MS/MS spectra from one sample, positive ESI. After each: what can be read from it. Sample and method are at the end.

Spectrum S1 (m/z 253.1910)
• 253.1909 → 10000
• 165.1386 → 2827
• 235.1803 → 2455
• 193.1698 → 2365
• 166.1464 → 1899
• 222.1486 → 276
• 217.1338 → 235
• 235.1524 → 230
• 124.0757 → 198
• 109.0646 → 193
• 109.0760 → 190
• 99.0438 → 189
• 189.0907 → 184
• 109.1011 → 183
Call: Tentative composition C14H25N2O2+. Retention time: 226 s.
Assigned peaks: m/z 99.0438 C5H7O2+ (C9H18N2 lost) | m/z 109.0646 C7H9O+ (C7H16N2O lost) | m/z 109.0760 C6H9N2+ (C8H16O2 lost) | m/z 109.1011 C8H13+ (C6H12N2O2 lost) | m/z 124.0757 C7H10NO+ (C7H15NO lost) | m/z 165.1386 C10H17N2+ (C4H8O2 lost) | m/z 193.1698 C12H21N2+ (C2H4O2 lost) | m/z 222.1486 C13H20NO2+ (CH5N lost) | m/z 235.1803 C14H23N2O+ (H2O lost) | m/z 253.1909 C14H25N2O2+ (precursor)

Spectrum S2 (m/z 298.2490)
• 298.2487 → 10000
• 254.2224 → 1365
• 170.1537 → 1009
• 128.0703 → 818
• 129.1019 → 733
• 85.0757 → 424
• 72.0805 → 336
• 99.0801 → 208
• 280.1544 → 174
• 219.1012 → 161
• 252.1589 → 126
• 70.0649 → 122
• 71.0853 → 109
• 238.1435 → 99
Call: The ion is best explained as C16H32N3O2+. Retention time: 229 s.
Assigned peaks: m/z 70.0649 C4H8N+ | m/z 71.0853 C5H11+ | m/z 72.0805 C4H10N+ | m/z 85.0757 C4H9N2+ | m/z 99.0801 C6H11O+ (C10H21N3O lost) | m/z 128.0703 C6H10NO2+ (C10H22N2 lost) | m/z 129.1019 C6H13N2O+ (C10H19NO lost) | m/z 170.1537 C10H20NO+ (C6H12N2O lost) | m/z 254.2224 C14H28N3O+ (C2H4O lost) | m/z 298.2487 C16H32N3O2+ (precursor)

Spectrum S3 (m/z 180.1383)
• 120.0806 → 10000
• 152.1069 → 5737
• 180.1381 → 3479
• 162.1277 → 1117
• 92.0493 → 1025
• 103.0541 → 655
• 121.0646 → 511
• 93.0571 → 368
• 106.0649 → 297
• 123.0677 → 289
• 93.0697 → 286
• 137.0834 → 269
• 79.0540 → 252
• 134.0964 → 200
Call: The ion is C11H18NO+. Retention time: 229 s.
Assigned peaks: m/z 92.0493 C6H6N+ (C5H12O lost) | m/z 103.0541 C8H7+ (C3H11NO lost) | m/z 120.0806 C8H10N+ (C3H8O lost) | m/z 121.0646 C8H9O+ (C3H9N lost) | m/z 152.1069 C9H14NO+ (C2H4 lost) | m/z 162.1277 C11H16N+ (H2O lost) | m/z 180.1381 C11H18NO+ (precursor)

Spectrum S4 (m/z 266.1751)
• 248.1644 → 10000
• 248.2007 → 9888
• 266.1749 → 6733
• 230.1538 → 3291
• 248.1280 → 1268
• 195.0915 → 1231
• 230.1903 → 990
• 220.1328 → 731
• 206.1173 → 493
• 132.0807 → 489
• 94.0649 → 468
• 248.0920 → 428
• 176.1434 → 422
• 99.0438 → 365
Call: The ion is C15H24NO3+. Retention time: 229 s.
Assigned peaks: m/z 94.0649 C6H8N+ (C9H16O3 lost) | m/z 132.0807 C9H10N+ (C6H14O3 lost) | m/z 176.1434 C12H18N+ (C3H6O3 lost) | m/z 206.1173 C12H16NO2+ (C3H8O lost) | m/z 220.1328 C13H18NO2+ (C2H6O lost) | m/z 230.1538 C15H20NO+ (2 H2O lost) | m/z 248.1644 C15H22NO2+ (H2O lost) | m/z 266.1749 C15H24NO3+ (precursor)

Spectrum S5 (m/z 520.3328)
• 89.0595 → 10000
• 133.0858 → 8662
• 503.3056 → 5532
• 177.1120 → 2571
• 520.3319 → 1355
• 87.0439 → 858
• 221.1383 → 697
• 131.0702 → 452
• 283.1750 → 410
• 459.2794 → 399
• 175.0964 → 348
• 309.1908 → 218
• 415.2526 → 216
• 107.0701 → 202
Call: Level 3: C22H46O12 | [M+NH4]+ | undecaethylene glycol or isomer | OCCOCCOCCOCCOCCOCCOCCOCCOCCOCCOCCO. Retention time: 231 s.
Assigned peaks: m/z 87.0439 C4H7O2+ | m/z 89.0595 C4H9O2+ | m/z 131.0702 C6H11O3+ | m/z 133.0858 C6H13O3+ | m/z 175.0964 C8H15O4+ | m/z 177.1120 C8H17O4+ | m/z 221.1383 C10H21O5+ | m/z 503.3056 C22H47O12+ (NH3 lost) | m/z 520.3319 C22H50NO12+ (precursor)

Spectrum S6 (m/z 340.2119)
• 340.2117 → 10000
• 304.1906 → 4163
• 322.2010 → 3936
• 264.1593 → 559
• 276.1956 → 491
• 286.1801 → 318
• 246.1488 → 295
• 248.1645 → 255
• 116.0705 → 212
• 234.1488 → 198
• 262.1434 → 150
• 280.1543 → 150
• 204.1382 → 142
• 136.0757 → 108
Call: C18H30NO5+; most likely C18H29NO5 as [M+H]+. No structure assigned. Retention time: 232 s.
Assigned peaks: m/z 116.0705 C5H10NO2+ | m/z 234.1488 C14H20NO2+ (C4H10O3 lost) | m/z 246.1488 C15H20NO2+ (C3H10O3 lost) | m/z 248.1645 C15H22NO2+ (C3H8O3 lost) | m/z 264.1593 C15H22NO3+ (C3H8O2 lost) | m/z 276.1956 C17H26NO2+ (CH2O2 + H2O lost) | m/z 286.1801 C18H24NO2+ (3 H2O lost) | m/z 304.1906 C18H26NO3+ (2 H2O lost) | m/z 322.2010 C18H28NO4+ (H2O lost) | m/z 340.2117 C18H30NO5+ (precursor)

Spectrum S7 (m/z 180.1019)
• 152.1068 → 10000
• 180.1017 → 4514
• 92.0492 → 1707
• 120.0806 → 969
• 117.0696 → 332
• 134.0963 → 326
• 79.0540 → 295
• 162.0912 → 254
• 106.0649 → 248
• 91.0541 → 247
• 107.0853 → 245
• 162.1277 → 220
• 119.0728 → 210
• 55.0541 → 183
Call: [M+H]+, C10H13NO2, CCCCc1ccc(C(=O)O)nc1, fusaric acid [level 2]. Compound class: Organoheterocyclic compounds / Pyridines and derivatives. Retention time: 232 s.
Assigned peaks: m/z 79.0540 C6H7+ (C4H7NO2 lost) | m/z 91.0541 C7H7+ (C3H7NO2 lost) | m/z 92.0492 C6H6N+ (C4H8O2 lost) | m/z 106.0649 C7H8N+ (C3H6O2 lost) | m/z 107.0853 C8H11+ (C2H3NO2 lost) | m/z 117.0696 C9H9+ (CH5NO2 lost) | m/z 134.0963 C9H12N+ (CH2O2 lost) | m/z 152.1068 C9H14NO+ (CO lost) | m/z 180.1017 C10H14NO2+ (precursor)

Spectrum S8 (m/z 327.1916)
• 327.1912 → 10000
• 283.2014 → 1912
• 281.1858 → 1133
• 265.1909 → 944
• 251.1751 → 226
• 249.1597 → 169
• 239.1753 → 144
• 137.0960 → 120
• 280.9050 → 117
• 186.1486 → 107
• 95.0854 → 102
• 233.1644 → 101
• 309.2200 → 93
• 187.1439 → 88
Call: The ion is C16H27N2O5+. Retention time: 234 s.
Assigned peaks: m/z 95.0854 C7H11+ | m/z 137.0960 C9H13O+ (C7H14N2O4 lost) | m/z 186.1486 C10H20NO2+ (C6H7NO3 lost) | m/z 187.1439 C9H19N2O2+ (C7H8O3 lost) | m/z 233.1644 C14H21N2O+ (C2H6O4 lost) | m/z 239.1753 C13H23N2O2+ (C3H4O3 lost) | m/z 249.1597 C14H21N2O2+ (C2H6O3 lost) | m/z 251.1751 C14H23N2O2+ (C2H4O3 lost) | m/z 265.1909 C15H25N2O2+ (CH2O3 lost) | m/z 281.1858 C15H25N2O3+ (CH2O2 lost) | m/z 283.2014 C15H27N2O3+ (CO2 lost) | m/z 327.1912 C16H27N2O5+ (precursor)

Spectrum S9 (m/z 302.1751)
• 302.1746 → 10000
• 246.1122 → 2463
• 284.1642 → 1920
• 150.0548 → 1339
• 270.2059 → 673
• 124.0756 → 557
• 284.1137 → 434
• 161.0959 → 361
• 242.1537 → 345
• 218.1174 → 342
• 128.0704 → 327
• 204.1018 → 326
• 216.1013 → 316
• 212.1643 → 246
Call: The ion is C18H24NO3+. Retention time: 236 s.
Assigned peaks: m/z 124.0756 C7H10NO+ (C11H14O2 lost) | m/z 128.0704 C6H10NO2+ (C12H14O lost) | m/z 150.0548 C8H8NO2+ (C10H16O lost) | m/z 161.0959 C11H13O+ (C7H11NO2 lost) | m/z 204.1018 C12H14NO2+ (C6H10O lost) | m/z 216.1013 C13H14NO2+ (C5H10O lost) | m/z 218.1174 C13H16NO2+ (C5H8O lost) | m/z 242.1537 C16H20NO+ (C2H4O2 lost) | m/z 246.1122 C14H16NO3+ (C4H8 lost) | m/z 284.1642 C18H22NO2+ (H2O lost) | m/z 302.1746 C18H24NO3+ (precursor)

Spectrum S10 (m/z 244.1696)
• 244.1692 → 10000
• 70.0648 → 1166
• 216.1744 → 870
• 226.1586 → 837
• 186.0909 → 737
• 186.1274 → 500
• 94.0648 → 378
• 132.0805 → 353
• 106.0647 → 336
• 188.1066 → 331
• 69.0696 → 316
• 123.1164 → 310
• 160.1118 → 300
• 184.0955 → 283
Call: The ion is C16H22NO+. Retention time: 237 s.
Assigned peaks: m/z 69.0696 C5H9+ (C11H13NO lost) | m/z 70.0648 C4H8N+ (C12H14O lost) | m/z 94.0648 C6H8N+ (C10H14O lost) | m/z 106.0647 C7H8N+ (C9H14O lost) | m/z 123.1164 C9H15+ (C7H7NO lost) | m/z 132.0805 C9H10N+ (C7H12O lost) | m/z 160.1118 C11H14N+ (C5H8O lost) | m/z 186.0909 C12H12NO+ (C4H10 lost) | m/z 186.1274 C13H16N+ (C3H6O lost) | m/z 188.1066 C12H14NO+ (C4H8 lost) | m/z 216.1744 C15H22N+ (CO lost) | m/z 226.1586 C16H20N+ (H2O lost) | m/z 244.1692 C16H22NO+ (precursor)

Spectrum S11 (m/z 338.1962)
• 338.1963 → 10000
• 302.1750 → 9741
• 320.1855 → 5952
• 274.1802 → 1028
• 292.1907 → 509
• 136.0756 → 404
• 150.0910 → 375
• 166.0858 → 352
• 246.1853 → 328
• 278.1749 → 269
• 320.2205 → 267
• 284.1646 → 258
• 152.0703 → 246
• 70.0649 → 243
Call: C18H28NO5+; most likely C18H27NO5 as [M+H]+. No structure assigned. Retention time: 237 s.
Assigned peaks: m/z 136.0756 C8H10NO+ | m/z 274.1802 C17H24NO2+ (CH2O2 + H2O lost) | m/z 292.1907 C17H26NO3+ (CH2O2 lost) | m/z 302.1750 C18H24NO3+ (2 H2O lost) | m/z 320.1855 C18H26NO4+ (H2O lost) | m/z 338.1963 C18H28NO5+ (precursor)

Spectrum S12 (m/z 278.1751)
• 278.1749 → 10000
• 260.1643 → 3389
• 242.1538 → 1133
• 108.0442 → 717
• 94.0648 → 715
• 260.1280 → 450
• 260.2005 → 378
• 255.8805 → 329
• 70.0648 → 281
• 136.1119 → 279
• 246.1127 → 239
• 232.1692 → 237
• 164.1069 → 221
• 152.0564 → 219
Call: The ion is C16H24NO3+. Retention time: 238 s.
Assigned peaks: m/z 70.0648 C4H8N+ | m/z 94.0648 C6H8N+ (C10H16O3 lost) | m/z 108.0442 C6H6NO+ (C10H18O2 lost) | m/z 136.1119 C9H14N+ (C7H10O3 lost) | m/z 164.1069 C10H14NO+ (C6H10O2 lost) | m/z 232.1692 C15H22NO+ (CH2O2 lost) | m/z 242.1538 C16H20NO+ (2 H2O lost) | m/z 260.1643 C16H22NO2+ (H2O lost) | m/z 278.1749 C16H24NO3+ (precursor)

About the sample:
Mass spectrometer: Orbitrap Fusion Lumos
Study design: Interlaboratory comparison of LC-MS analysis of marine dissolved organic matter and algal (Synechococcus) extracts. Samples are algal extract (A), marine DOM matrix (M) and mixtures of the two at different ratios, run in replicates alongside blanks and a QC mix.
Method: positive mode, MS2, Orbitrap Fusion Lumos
Material: algal extract
Data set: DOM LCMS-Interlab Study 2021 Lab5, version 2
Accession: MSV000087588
